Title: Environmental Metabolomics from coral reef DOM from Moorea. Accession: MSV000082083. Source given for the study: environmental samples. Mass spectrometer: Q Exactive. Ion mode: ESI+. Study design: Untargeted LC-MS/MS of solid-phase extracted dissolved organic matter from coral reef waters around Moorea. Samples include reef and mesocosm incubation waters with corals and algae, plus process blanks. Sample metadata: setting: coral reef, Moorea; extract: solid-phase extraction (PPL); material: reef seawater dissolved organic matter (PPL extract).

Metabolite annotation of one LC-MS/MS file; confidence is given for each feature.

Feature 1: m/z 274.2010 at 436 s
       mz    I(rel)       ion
   86.097       100 C5H12N+
   97.101        11  C7H13+
  125.096         6 C8H13O+
  132.102        47 C6H14NO2+
  210.185        13 C13H24NO+ (loss of CH2O2 + H2O)
  228.196        25 C13H26NO2+ (loss of CH2O2)
  256.190         9 C14H26NO3+ (loss of H2O)
ID: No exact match. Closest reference: 3-hydroxypentanoyl leucine, CCC(O)CC(=O)NC(CC(C)C)C(=O)O ([M+H]+ 232.1543), shifted by +42.0470 (+C3H6). So [M+H]+ of C14H27NO4.

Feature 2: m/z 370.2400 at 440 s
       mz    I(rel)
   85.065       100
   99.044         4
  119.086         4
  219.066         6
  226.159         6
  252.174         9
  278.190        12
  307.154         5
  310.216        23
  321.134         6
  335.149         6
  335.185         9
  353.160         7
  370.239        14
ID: No confident match or formula.

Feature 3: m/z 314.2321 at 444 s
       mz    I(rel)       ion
   85.029       100 C4H5O2+
   99.044        75 C5H7O2+
  135.117         6 C10H15+
  153.128         4 C10H17O+
  255.159        21 C14H23O4+ (loss of C3H9N)
  314.231        68 C17H32NO4+ precursor
ID: [M+H]+ of CAR 10:1, C17H31NO4 (rule-based lipid annotation). Double-bond position and branching are not determined.

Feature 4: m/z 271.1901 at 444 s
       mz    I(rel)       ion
   81.070        48   C6H9+
   85.065        52
   95.086        66  C7H11+
  107.086        50  C8H11+
  109.101        43  C8H13+
  119.086        44  C9H11+
  121.101        38  C9H13+
  133.101        42 C10H13+
  139.112        49 C9H15O+
  175.148       100 C13H19+ (loss of C2H8O4)
  217.159        49 C15H21O+ (loss of 3 H2O)
  235.169        65 C15H23O2+ (loss of 2 H2O)
  253.180        80 C15H25O3+ (loss of H2O)
  271.191        47 C15H27O4+ precursor
ID: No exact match. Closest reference: Verrucarol, CC1=CC2OC3CC(O)C(C)(C2(CO)CC1)C31CO1 ([M+H]+ 267.1591), shifted by +4.0313 (+H4). Likely C15H26O4, observed as [M+H]+. The link is tentative.

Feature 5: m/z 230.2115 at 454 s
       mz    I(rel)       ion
   81.070        28   C6H9+
   83.086        34  C6H11+
   95.086        43  C7H11+
   97.065        18  C6H9O+
   97.101        46  C7H13+
  107.086        24  C8H11+
  111.080        18 C7H11O+
  121.101        55  C9H13+
  125.096        18 C8H13O+
  135.117        33 C10H15+ (loss of C3H13NO2)
  139.112        19
  177.164       100 C13H21+ (loss of 2 H2O + NH3)
  195.174        56 C13H23O+ (loss of H2O + NH3)
  212.201        28 C13H26NO+ (loss of H2O)
ID: Likely formula C13H27NO2 ([M+H]+, ion C13H28NO2+). Confidence 0.79.
Possible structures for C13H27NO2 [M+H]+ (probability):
- NC(=O)CCCCCCCCCCCCO (in silico) (0.07)
- 13-amino-tridecanoic acid, NCCCCCCCCCCCCC(=O)O (0.05)
- 12-aminotridecanoic acid, CC(N)CCCCCCCCCCC(=O)O (0.05)
- none of these (0.83)
